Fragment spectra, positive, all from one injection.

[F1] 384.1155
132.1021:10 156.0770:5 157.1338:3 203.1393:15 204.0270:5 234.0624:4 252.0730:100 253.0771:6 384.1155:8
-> Level 3: C14H17N5O8 | [M+H]+ | S-N6-succinyladenosine or isomer | O=C(O)CC(Nc1ncnc2c1ncn2C1OC(CO)C(O)C1O)C(=O)O. It comes off at 37 s.
Peaks: 234.0624 C9H8N5O3+ | 252.0730 C9H10N5O4+ | 384.1155 C14H18N5O8+ precursor

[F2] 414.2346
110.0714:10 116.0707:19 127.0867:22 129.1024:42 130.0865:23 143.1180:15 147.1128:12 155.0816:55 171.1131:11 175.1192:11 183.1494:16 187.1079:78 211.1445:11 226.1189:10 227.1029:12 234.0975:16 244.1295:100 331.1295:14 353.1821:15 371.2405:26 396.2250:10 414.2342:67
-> C18H32N5O6+; most likely C18H31N5O6 as [M+H]+. No structure assigned. (p = 0.93). It comes off at 39 s.
Peaks: 110.0714 C5H8N3+ | 116.0707 C5H10NO2+ | 127.0867 C6H11N2O+ | 130.0865 C6H12NO2+ | 143.1180 C7H15N2O+ | 147.1128 C6H15N2O2+ | 155.0816 C7H11N2O2+ | 171.1131 C8H15N2O2+ | 175.1192 C6H15N4O2+ | 183.1494 C10H19N2O+ | 187.1079 C8H15N2O3+ | 211.1445 C11H19N2O2+ | 226.1189 C10H16N3O3+ | 227.1029 C10H15N2O4+ | 234.0975 C9H16NO6+ | 244.1295 C10H18N3O4+ | 353.1821 C16H25N4O5+ | 396.2250 C18H30N5O5+ | 414.2342 C18H32N5O6+ precursor

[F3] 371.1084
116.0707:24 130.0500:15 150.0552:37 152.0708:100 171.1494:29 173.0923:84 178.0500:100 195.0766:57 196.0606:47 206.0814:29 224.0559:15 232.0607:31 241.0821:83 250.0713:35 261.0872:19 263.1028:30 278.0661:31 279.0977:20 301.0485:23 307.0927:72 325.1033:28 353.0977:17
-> C15H19N2O9+; most likely C15H18N2O9 as [M+H]+. No structure assigned. (p = 0.95). It comes off at 58 s.
Peaks: 116.0707 C5H10NO2+ | 130.0500 C5H8NO3+ | 150.0552 C8H8NO2+ | 152.0708 C8H10NO2+ | 173.0923 C7H13N2O3+ | 178.0500 C9H8NO3+ | 195.0766 C9H11N2O3+ | 196.0606 C9H10NO4+ | 206.0814 C11H12NO3+ | 224.0559 C10H10NO5+ | 232.0607 C12H10NO4+ | 241.0821 C10H13N2O5+ | 250.0713 C12H12NO5+ | 261.0872 C13H13N2O4+ | 263.1028 C13H15N2O4+ | 278.0661 C13H12NO6+ | 279.0977 C13H15N2O5+ | 307.0927 C14H15N2O6+ | 325.1033 C14H17N2O7+ | 353.0977 C15H17N2O8+

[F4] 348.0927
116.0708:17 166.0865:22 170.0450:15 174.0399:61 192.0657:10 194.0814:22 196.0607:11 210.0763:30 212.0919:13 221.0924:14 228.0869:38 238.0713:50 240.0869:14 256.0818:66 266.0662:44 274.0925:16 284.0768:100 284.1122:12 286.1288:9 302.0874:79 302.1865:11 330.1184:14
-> Ion formula probably C13H18NO10+. (p = 0.82). It comes off at 65 s.
Peaks: 116.0708 C5H10NO2+ | 166.0865 C9H12NO2+ | 170.0450 C7H8NO4+ | 174.0399 C6H8NO5+ | 192.0657 C10H10NO3+ | 194.0814 C10H12NO3+ | 196.0607 C9H10NO4+ | 210.0763 C10H12NO4+ | 212.0919 C10H14NO4+ | 228.0869 C10H14NO5+ | 238.0713 C11H12NO5+ | 240.0869 C11H14NO5+ | 256.0818 C11H14NO6+ | 266.0662 C12H12NO6+ | 274.0925 C11H16NO7+ | 284.0768 C12H14NO7+ | 302.0874 C12H16NO8+

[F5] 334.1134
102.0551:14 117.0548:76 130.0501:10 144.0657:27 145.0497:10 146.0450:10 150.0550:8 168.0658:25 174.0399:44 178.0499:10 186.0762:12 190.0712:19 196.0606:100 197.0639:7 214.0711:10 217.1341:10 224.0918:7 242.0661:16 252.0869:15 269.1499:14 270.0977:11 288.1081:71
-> Composition C13H20NO9+; not identified further. (p = 1.00). It comes off at 79 s.
Peaks: 102.0551 C4H8NO2+ | 117.0548 C5H9O3+ | 130.0501 C5H8NO3+ | 144.0657 C6H10NO3+ | 145.0497 C6H9O4+ | 146.0450 C5H8NO4+ | 150.0550 C8H8NO2+ | 168.0658 C8H10NO3+ | 174.0399 C6H8NO5+ | 178.0499 C9H8NO3+ | 186.0762 C8H12NO4+ | 190.0712 C7H12NO5+ | 196.0606 C9H10NO4+ | 214.0711 C9H12NO5+ | 224.0918 C11H14NO4+ | 242.0661 C10H12NO6+ | 252.0869 C12H14NO5+ | 270.0977 C12H16NO6+ | 288.1081 C12H18NO7+

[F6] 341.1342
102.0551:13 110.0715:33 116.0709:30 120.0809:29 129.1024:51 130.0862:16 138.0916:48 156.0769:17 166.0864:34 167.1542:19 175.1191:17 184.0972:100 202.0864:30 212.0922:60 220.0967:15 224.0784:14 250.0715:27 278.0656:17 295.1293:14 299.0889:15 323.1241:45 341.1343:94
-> Composition C15H21N2O7+; not identified further. (p = 0.99). It comes off at 81 s.
Peaks: 102.0551 C4H8NO2+ | 116.0709 C5H10NO2+ | 130.0862 C6H12NO2+ | 138.0916 C8H12NO+ | 166.0864 C9H12NO2+ | 184.0972 C9H14NO3+ | 202.0864 C12H12NO2+ | 212.0922 C10H14NO4+ | 220.0967 C12H14NO3+ | 250.0715 C12H12NO5+ | 278.0656 C13H12NO6+ | 295.1293 C14H19N2O5+ | 299.0889 C12H15N2O7+ | 323.1241 C15H19N2O6+ | 341.1343 C15H21N2O7+ precursor

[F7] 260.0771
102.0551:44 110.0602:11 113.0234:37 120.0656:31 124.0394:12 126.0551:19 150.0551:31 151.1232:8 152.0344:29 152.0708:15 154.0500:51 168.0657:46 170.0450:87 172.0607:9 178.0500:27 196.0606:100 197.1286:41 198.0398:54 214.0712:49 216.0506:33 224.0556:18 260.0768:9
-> Composition C10H14NO7+; not identified further. Likely class: Carboxylic acids and derivatives. (p = 0.99). It comes off at 96 s.
Peaks: 102.0551 C4H8NO2+ | 110.0602 C6H8NO+ | 113.0234 C5H5O3+ | 124.0394 C6H6NO2+ | 126.0551 C6H8NO2+ | 150.0551 C8H8NO2+ | 152.0344 C7H6NO3+ | 152.0708 C8H10NO2+ | 154.0500 C7H8NO3+ | 168.0657 C8H10NO3+ | 170.0450 C7H8NO4+ | 172.0607 C7H10NO4+ | 178.0500 C9H8NO3+ | 196.0606 C9H10NO4+ | 198.0398 C8H8NO5+ | 214.0712 C9H12NO5+ | 216.0506 C8H10NO6+ | 224.0556 C10H10NO5+ | 260.0768 C10H14NO7+ precursor

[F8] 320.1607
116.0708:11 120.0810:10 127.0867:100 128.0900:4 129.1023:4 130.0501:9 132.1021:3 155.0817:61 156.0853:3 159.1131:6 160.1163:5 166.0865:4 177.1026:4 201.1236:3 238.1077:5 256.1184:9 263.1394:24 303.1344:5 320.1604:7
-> Composition C16H22N3O4+; not identified further. (p = 1.00). It comes off at 124 s.
Peaks: 116.0708 C5H10NO2+ | 127.0867 C6H11N2O+ | 130.0501 C5H8NO3+ | 155.0817 C7H11N2O2+ | 159.1131 C7H15N2O2+ | 166.0865 C9H12NO2+ | 238.1077 C12H16NO4+ | 263.1394 C14H19N2O3+ | 303.1344 C16H19N2O4+ | 320.1604 C16H22N3O4+ precursor

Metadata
Sample origin: Streptomyces sp. BK674
Mass spectrometer: Q Exactive
Medium: R2A
Method: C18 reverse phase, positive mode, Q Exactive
Material: culture supernatant
Extract: methanol-water (1:1)
Strain: Streptomyces sp. BK674
Project: Populus trees 153 microbial isolates
